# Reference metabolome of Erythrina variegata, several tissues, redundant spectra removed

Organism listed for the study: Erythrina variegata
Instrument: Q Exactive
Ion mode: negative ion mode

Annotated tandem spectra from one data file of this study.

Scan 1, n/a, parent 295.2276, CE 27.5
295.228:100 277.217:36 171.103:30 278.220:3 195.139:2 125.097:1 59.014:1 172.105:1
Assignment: Ion formula C18H31O3-; adduct and structure open. Class: Fatty Acyls.
Peak assignments: 171.103 C9H15O3-; 195.139 C12H19O2-; 277.217 C18H29O2- (H2O lost); 295.228 C18H31O3- precursor

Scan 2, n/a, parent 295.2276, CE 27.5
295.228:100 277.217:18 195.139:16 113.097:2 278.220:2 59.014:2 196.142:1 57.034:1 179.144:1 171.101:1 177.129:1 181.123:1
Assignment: Ion formula C18H31O3-; adduct and structure open. Class: Fatty Acyls.
Peak assignments: 57.034 C3H5O-; 59.014 C2H3O2-; 113.097 C7H13O-; 179.144 C12H19O-; 195.139 C12H19O2-; 277.217 C18H29O2- (H2O lost); 295.228 C18H31O3- precursor

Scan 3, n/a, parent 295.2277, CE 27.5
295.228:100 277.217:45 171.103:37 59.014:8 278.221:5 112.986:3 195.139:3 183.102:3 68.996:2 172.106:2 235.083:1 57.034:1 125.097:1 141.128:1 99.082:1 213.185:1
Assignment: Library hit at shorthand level: FA 18:2;O | C18H32O3 | [M-H]-. Only the carbons, unsaturation and extra oxygens of the chain are known. Belongs to fatty acid.
Peak assignments: 59.014 C2H3O2-; 171.103 C9H15O3-; 277.217 C18H29O2- (H2O lost); 295.228 C18H31O3- precursor

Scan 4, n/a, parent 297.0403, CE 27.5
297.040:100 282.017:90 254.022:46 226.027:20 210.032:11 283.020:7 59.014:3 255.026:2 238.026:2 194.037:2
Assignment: C16H9O6-; most likely C16H10O6 as [M-H]-. No structure assigned.
Ranked candidates for C16H10O6 [M-H]-: 1,9-dihydroxy-3-methoxy-[1]benzofuro[3,2-c]chromen-6-one, COc1cc(O)c2c(c1)oc(=O)c1c3ccc(O)cc3oc21 0.07; 8,9-dihydroxy-10-methoxy-[1]benzofuro[3,2-c]chromen-6-one, COc1c(O)c(O)cc2c1oc1c3ccccc3oc(=O)c21 0.06; not listed 0.87

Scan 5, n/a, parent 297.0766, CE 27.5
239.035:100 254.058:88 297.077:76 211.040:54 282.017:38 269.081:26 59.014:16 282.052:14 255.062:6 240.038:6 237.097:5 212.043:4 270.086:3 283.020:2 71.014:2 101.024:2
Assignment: C17H13O5-; most likely C17H14O5 as [M-H]-. No structure assigned.
Ranked candidates for C17H14O5 [M-H]-: COc1ccc(-c2oc3cc(OC)ccc3c2C=O)c(O)c1 0.16; Afrormosin, COc1ccc(-c2coc3cc(O)c(OC)cc3c2=O)cc1 0.05; 6-hydroxy-7-methoxy-3-(4-methoxyphenyl)chromen-2-one, COc1ccc(-c2cc3cc(O)c(OC)cc3oc2=O)cc1 0.05; 7-hydroxy-6-methoxy-3-(4-methoxyphenyl)chromen-2-one, COc1ccc(-c2cc3cc(OC)c(O)cc3oc2=O)cc1 0.05; not listed 0.69
Peak assignments: 59.014 C2H3O2-; 211.040 C13H7O3- (C4H6O2 lost); 254.058 C15H10O4-•; 269.081 C16H13O4- (CO lost); 297.077 C17H13O5- precursor

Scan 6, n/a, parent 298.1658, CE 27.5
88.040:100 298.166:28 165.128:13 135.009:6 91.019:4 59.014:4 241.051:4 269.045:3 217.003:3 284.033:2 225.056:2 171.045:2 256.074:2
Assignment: C15H24NO5-; most likely C15H25NO5 as [M-H]-. No structure assigned.
Peak assignments: 88.040 C3H6NO2-; 165.128 C11H17O-; 298.166 C15H24NO5- precursor

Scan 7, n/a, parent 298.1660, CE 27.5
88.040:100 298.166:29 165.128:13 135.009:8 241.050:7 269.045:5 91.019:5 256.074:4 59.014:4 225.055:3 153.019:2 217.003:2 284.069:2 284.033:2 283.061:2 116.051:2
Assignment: C15H24NO5-; most likely C15H25NO5 as [M-H]-. No structure assigned.
Peak assignments: 88.040 C3H6NO2-; 165.128 C11H17O-; 298.166 C15H24NO5- precursor

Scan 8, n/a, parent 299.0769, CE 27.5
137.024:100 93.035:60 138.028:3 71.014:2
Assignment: C13H15O8-; most likely C13H16O8 as [M-H]-. No structure assigned. Class: Organooxygen compounds.
Ranked candidates for C13H16O8 [M-H]-: Benzoic acid + 1O, O-Hex, O=C(O)c1ccc(OC2OC(CO)C(O)C(O)C2O)cc1 0.15; not listed 0.85
Peak assignments: 93.035 C6H5O-; 137.024 C7H5O3-

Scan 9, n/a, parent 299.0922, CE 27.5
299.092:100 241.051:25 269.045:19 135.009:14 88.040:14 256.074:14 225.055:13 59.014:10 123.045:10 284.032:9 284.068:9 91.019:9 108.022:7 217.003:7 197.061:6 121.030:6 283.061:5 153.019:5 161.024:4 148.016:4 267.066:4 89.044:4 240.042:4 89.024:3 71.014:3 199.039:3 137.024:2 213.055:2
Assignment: Ion formula C17H15O5-; adduct and structure open.
Peak assignments: 59.014 C2H3O2-; 71.014 C3H3O2-; 89.024 C3H5O3-; 108.022 C6H4O2-•; 121.030 C7H5O2-; 123.045 C7H7O2-; 137.024 C7H5O3-; 153.019 C7H5O4-; 161.024 C9H5O3-; 197.061 C13H9O2-; 225.055 C14H9O3- (C3H6O2 lost); 241.051 C14H9O4- (C3H6O lost); 256.074 C15H12O4-•; 267.066 C16H11O4- (CH4O lost); 269.045 C15H9O5- (C2H6 lost); 283.061 C16H11O5- (CH4 lost); 299.092 C17H15O5- precursor

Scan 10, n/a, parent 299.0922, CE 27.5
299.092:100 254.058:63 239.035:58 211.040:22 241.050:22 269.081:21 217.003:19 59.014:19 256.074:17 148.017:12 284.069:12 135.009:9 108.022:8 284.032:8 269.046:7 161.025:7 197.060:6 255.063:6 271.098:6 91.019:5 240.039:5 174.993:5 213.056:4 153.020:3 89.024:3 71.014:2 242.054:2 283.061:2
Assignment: C17H15O5-; most likely C17H16O5 as [M-H]-. No structure assigned.
Ranked candidates for C17H16O5 [M-H]-: COc1ccc(-c2oc3cc(OC)ccc3c2CO)c(O)c1 (in silico) 0.13; COc1cc2c(cc1OC)-c1cc3c(cc1COC2)OCO3 0.05; not listed 0.82
Peak assignments: 59.014 C2H3O2-; 89.024 C3H5O3-; 108.022 C6H4O2-•; 153.020 C7H5O4-; 161.025 C9H5O3-; 197.060 C13H9O2-; 211.040 C13H7O3- (C4H8O2 lost); 213.056 C13H9O3- (C4H6O2 lost); 241.050 C14H9O4- (C3H6O lost); 254.058 C15H10O4-•; 256.074 C15H12O4-•; 269.046 C15H9O5- (C2H6 lost); 269.081 C16H13O4- (CH2O lost); 271.098 C16H15O4- (CO lost); 284.069 C16H12O5-•; 299.092 C17H15O5- precursor

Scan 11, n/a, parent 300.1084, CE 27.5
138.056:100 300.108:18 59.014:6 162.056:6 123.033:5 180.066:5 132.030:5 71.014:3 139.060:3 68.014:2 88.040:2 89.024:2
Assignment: C13H18NO7-; most likely C13H19NO7 as [M-H]-. No structure assigned.
Ranked candidates for C13H19NO7 [M-H]-: CCC1=C(C)C(=O)N(C2OC(CO)C(O)C(O)C2O)C1=O 0.33; not listed 0.67
Peak assignments: 59.014 C2H3O2-; 132.030 C4H6NO4-; 138.056 C7H8NO2-; 162.056 C9H8NO2-; 180.066 C9H10NO3-; 300.108 C13H18NO7- precursor

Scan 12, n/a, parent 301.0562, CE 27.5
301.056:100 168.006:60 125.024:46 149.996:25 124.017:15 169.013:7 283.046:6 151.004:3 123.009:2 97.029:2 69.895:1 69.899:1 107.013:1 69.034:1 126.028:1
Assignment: C12H13O9-; most likely C12H14O9 as [M-H]-. No structure assigned.
Peak assignments: 124.017 C6H4O3-•; 125.024 C6H5O3-; 168.006 C7H4O5-•; 283.046 C12H11O8- (H2O lost); 301.056 C12H13O9- precursor

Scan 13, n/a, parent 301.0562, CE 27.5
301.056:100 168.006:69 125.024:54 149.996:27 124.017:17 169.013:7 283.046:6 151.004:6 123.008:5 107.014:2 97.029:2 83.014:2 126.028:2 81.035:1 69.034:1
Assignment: C12H13O9-; most likely C12H14O9 as [M-H]-. No structure assigned.
Peak assignments: 124.017 C6H4O3-•; 125.024 C6H5O3-; 168.006 C7H4O5-•; 283.046 C12H11O8- (H2O lost); 301.056 C12H13O9- precursor

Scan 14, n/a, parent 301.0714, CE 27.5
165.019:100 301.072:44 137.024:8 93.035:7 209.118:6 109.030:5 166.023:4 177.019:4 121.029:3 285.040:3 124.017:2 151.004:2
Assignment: C16H13O6-; most likely C16H14O6 as [M-H]-. No structure assigned.
Peak assignments: 93.035 C6H5O-; 109.030 C6H5O2-; 137.024 C7H5O3-; 165.019 C8H5O4-; 301.072 C16H13O6- precursor

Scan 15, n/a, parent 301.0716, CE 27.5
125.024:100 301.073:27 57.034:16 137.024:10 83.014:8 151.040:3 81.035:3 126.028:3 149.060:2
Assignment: C16H13O6-; most likely C16H14O6 as [M-H]-. No structure assigned.
Ranked candidates for C16H14O6 [M-H]-: ferreirin, COc1ccc(C2COc3cc(O)cc(O)c3C2=O)c(O)c1 0.49; not listed 0.51
Peak assignments: 57.034 C3H5O-; 83.014 C4H3O2-; 125.024 C6H5O3-; 137.024 C7H5O3-; 301.073 C16H13O6- precursor

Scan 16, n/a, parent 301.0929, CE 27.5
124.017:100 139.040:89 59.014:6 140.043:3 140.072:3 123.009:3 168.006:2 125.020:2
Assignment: C13H17O8-; most likely C13H18O8 as [M-H]-. No structure assigned. Class: Organooxygen compounds.
Peak assignments: 59.014 C2H3O2-; 124.017 C6H4O3-•; 139.040 C7H7O3-

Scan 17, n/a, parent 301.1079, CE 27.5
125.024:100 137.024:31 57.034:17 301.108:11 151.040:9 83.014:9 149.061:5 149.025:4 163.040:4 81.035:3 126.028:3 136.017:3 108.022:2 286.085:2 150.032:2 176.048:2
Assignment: Ion formula C17H17O5-; adduct and structure open.
Peak assignments: 57.034 C3H5O-; 83.014 C4H3O2-; 125.024 C6H5O3-; 137.024 C7H5O3-; 149.061 C9H9O2-; 151.040 C8H7O3-; 301.108 C17H17O5- precursor

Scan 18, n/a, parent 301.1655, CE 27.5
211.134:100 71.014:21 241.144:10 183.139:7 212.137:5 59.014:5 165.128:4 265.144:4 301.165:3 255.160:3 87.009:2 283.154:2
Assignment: C15H25O6-; most likely C15H26O6 as [M-H]-. No structure assigned.
Peak assignments: 59.014 C2H3O2-; 71.014 C3H3O2-; 165.128 C11H17O-; 183.139 C11H19O2-; 211.134 C12H19O3- (C3H6O3 lost); 241.144 C13H21O4- (C2H4O2 lost); 265.144 C15H21O4- (2 H2O lost); 301.165 C15H25O6- precursor

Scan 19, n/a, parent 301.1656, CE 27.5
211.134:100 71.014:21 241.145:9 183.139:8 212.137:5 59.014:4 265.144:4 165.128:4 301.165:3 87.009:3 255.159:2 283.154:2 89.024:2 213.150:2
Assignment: C15H25O6-; most likely C15H26O6 as [M-H]-. No structure assigned.
Peak assignments: 59.014 C2H3O2-; 71.014 C3H3O2-; 183.139 C11H19O2-; 211.134 C12H19O3- (C3H6O3 lost); 241.145 C13H21O4- (C2H4O2 lost); 265.144 C15H21O4- (2 H2O lost); 301.165 C15H25O6- precursor

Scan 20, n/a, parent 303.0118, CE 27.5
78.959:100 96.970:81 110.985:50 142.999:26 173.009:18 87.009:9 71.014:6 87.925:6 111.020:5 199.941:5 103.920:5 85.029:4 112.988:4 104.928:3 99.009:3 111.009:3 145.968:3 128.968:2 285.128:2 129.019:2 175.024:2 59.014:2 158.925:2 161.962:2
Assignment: Level 4: C7H13O11P | [M-H]-.
Peak assignments: 71.014 C3H3O2-; 78.959 O3P-; 87.009 C3H3O3-; 96.970 H2O4P-; 110.985 CH4O4P-; 142.999 C5H3O5-; 173.009 C6H5O6-

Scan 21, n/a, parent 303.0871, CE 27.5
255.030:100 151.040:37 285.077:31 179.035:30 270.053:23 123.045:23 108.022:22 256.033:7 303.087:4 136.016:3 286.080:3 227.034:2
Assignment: Ion formula C16H15O6-; adduct and structure open.
Peak assignments: 108.022 C6H4O2-•; 123.045 C7H7O2-; 151.040 C8H7O3-; 179.035 C9H7O4-; 270.053 C15H10O5-•; 285.077 C16H13O5- (H2O lost); 303.087 C16H15O6- precursor

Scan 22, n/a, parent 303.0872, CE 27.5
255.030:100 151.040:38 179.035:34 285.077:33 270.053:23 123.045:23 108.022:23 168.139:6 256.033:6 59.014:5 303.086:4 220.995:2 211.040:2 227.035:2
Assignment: Ion formula C16H15O6-; adduct and structure open.
Peak assignments: 59.014 C2H3O2-; 108.022 C6H4O2-•; 123.045 C7H7O2-; 151.040 C8H7O3-; 179.035 C9H7O4-; 270.053 C15H10O5-•; 285.077 C16H13O5- (H2O lost); 303.086 C16H15O6- precursor
